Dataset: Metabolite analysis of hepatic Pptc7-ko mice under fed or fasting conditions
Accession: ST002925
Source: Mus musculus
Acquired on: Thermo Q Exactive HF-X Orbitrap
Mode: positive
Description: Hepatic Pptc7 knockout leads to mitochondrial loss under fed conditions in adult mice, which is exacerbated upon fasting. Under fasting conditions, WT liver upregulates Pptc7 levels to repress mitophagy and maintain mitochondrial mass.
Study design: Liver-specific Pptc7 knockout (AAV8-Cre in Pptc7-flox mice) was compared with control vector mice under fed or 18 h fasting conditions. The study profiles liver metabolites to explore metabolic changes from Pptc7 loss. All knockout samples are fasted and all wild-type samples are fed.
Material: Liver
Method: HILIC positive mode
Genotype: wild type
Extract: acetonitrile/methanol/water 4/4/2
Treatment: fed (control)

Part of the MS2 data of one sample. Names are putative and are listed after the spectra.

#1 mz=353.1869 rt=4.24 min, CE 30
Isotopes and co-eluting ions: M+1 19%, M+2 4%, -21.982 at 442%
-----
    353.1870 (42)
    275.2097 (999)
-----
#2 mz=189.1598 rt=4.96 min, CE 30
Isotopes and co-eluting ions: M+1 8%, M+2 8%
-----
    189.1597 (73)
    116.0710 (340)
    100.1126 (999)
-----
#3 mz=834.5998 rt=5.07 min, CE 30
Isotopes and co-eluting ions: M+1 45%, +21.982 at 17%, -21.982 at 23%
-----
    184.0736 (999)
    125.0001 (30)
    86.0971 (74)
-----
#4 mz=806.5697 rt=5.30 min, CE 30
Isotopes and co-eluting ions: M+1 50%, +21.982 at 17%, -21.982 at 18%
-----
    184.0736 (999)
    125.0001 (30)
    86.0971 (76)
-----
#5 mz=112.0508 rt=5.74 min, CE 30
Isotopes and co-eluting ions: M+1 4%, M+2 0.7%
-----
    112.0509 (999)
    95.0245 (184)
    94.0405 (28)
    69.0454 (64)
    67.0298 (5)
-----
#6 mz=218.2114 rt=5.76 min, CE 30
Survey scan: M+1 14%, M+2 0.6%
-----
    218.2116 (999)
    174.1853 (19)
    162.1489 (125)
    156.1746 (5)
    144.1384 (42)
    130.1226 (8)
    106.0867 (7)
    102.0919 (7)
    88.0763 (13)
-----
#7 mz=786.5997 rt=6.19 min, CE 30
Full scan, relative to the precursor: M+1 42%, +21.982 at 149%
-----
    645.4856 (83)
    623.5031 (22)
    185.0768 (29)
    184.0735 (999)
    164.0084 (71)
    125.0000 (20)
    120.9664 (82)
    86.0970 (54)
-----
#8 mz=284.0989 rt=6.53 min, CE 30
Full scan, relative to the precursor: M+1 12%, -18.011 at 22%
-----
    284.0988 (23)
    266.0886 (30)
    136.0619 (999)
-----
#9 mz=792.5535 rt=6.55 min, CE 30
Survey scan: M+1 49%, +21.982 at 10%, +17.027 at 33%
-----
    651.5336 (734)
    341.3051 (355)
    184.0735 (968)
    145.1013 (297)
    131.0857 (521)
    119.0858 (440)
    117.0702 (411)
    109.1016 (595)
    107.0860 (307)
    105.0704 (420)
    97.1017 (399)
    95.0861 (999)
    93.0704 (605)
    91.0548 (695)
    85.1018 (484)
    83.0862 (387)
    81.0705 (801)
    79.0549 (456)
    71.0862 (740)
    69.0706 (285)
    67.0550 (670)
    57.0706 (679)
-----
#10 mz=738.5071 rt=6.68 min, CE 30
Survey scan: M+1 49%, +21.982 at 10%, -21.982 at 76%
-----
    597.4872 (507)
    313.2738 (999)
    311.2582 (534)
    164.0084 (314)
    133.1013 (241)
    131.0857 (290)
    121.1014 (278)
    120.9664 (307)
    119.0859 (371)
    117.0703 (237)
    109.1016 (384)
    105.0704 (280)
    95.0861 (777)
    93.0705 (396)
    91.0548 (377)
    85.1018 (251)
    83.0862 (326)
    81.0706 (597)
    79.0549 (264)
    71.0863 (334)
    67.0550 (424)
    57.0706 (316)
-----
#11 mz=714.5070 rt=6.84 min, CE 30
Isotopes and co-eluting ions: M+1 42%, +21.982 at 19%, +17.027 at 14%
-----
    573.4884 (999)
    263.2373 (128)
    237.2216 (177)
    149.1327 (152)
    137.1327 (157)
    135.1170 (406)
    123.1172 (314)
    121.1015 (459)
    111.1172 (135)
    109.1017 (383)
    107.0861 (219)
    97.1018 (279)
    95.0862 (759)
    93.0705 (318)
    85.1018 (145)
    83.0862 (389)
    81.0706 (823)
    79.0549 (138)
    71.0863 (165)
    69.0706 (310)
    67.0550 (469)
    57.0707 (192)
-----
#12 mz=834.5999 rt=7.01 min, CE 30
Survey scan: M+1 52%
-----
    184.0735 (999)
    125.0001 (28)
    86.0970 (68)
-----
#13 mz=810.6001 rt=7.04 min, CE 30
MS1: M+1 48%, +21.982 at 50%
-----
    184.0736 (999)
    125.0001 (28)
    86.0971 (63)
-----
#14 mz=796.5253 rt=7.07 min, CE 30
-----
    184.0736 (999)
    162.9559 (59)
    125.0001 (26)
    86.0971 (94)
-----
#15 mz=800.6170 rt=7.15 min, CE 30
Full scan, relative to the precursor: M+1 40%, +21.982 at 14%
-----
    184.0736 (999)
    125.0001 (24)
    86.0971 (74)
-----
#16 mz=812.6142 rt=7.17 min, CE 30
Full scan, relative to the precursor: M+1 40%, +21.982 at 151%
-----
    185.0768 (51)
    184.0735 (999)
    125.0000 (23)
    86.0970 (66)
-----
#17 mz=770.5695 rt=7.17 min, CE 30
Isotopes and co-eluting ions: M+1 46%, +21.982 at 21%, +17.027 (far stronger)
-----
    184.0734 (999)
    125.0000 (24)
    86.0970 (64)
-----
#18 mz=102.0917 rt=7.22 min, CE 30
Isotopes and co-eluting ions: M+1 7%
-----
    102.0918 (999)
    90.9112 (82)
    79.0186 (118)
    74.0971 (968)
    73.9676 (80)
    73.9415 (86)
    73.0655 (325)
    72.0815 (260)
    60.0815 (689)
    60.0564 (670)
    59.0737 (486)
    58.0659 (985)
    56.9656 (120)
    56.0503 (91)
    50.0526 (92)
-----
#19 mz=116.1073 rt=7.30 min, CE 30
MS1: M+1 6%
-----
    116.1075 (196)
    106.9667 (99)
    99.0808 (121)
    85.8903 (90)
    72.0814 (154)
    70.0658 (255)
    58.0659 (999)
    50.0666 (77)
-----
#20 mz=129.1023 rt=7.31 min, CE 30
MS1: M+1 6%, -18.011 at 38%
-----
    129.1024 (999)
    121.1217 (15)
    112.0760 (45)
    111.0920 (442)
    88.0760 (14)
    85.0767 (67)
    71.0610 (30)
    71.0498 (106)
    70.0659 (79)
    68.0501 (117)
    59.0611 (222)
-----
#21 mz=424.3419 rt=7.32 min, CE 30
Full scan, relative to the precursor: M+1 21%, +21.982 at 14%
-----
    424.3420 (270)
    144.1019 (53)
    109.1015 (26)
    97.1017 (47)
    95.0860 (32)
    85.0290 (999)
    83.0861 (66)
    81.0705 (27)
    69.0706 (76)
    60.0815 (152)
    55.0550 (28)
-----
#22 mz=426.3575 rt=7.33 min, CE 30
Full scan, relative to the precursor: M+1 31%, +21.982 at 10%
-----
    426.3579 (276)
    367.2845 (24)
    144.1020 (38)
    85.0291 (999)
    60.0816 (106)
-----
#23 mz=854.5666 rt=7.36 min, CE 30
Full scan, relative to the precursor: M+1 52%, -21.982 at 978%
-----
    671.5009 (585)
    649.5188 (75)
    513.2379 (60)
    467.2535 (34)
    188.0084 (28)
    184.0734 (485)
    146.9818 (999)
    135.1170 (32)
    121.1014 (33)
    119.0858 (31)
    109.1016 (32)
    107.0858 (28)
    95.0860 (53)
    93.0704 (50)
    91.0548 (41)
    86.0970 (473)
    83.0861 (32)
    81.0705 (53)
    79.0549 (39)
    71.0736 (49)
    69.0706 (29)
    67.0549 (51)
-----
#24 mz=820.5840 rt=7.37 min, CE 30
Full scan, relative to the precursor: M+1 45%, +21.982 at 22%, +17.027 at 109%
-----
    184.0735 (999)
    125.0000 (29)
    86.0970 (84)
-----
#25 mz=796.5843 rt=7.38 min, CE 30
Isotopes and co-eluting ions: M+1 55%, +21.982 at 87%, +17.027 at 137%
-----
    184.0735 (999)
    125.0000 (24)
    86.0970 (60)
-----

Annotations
1 (353.1869): Composition C16H30N2NaO3S+; not identified further. Class: Carboxylic acids and derivatives. This ion alone may not settle the call.
2 (189.1598): Composition C9H21N2O2+; not identified further. Class: Carboxylic acids and derivatives.
3 (834.5998): phosphatidylcholine; PC 40:6; C48H84NO8P; [M+H]+.
4 (806.5697): [M+H]+ of PC 38:6, C46H80NO8P (rule-based lipid annotation).
5 (112.0508): Composition C4H6N3O+; not identified further. Class: Diazines. May be an in-source fragment.
6 (218.2114): Composition C12H28NO2+; not identified further.
Candidates for C12H28NO2 [M]+, with the chance of each: 0.30 dibutyl-bis(2-hydroxyethyl)azanium, CCCC[N+](CCO)(CCO)CCCC; 0.70 not listed
7 (786.5997): Main product ions: 184.0735 C5H15NO4P+, 86.0970 C5H12N+. Level 3: PC 36:2 | C44H84NO8P | [M+H]+.
8 (284.0989): Likely formula C10H13N5O5 ([M+H]+, ion C10H14N5O5+). Class: Purine nucleosides.
9 (792.5535): Composition C45H79NO8P+; not identified further. Class: Glycerophospholipids.
10 (738.5071): phosphatidylethanolamine; PE 36:5; C41H72NO8P; [M+H]+.
11 (714.5070): Composition C39H73NO8P+; not identified further. Class: Glycerophospholipids.
12 (834.5999): Fragments: 184.0735 C5H15NO4P+, 86.0970 C5H12N+. [M+H]+ of PC 40:6, C48H84NO8P (rule-based lipid annotation).
13 (810.6001): Lipid: PC 38:4 (C46H84NO8P, [M+H]+).
14 (796.5253): Lipid PC 34:2 (C42H80NO8P, [M+K]+); chains and positions are not fixed. This ion alone may not settle the call.
15 (800.6170): Composition C45H87NO8P+; not identified further. Class: Glycerophospholipids.
16 (812.6142): Level 3: PC 38:3 | C46H86NO8P | [M+H]+.
17 (770.5695): Peaks explained: 184.0734 C5H15NO4P+, 86.0970 C5H12N+. Likely formula C43H80NO8P ([M+H]+, ion C43H81NO8P+). Class: Glycerophospholipids.
18 (102.0917): Composition C5H12NO+; not identified further.
19 (116.1073): Assigned ions: 70.0658 C4H8N+, 58.0659 C3H8N+. Composition C6H14NO+; not identified further.
20 (129.1023): Likely formula C6H12N2O ([M+H]+, ion C6H13N2O+).
21 (424.3419): Composition C25H46NO4+; not identified further. Class: Fatty Acyls.
22 (426.3575): Composition C25H48NO4+; not identified further. Class: Fatty Acyls.
23 (854.5666): Main product ions: 671.5009 C36H73NaO7P+, 146.9818 C2H5NaO4P+, 95.0860 C7H11+, 86.0970 C5H12N+, 81.0705 C6H9+, 67.0549 C5H7+. Likely formula C48H82NO8P ([M+Na]+, ion C48H82NNaO8P+). Class: Glycerophospholipids.
24 (820.5840): Composition C47H83NO8P+; not identified further. Class: Glycerophospholipids.
25 (796.5843): Composition C45H83NO8P+; not identified further. Class: Glycerophospholipids.
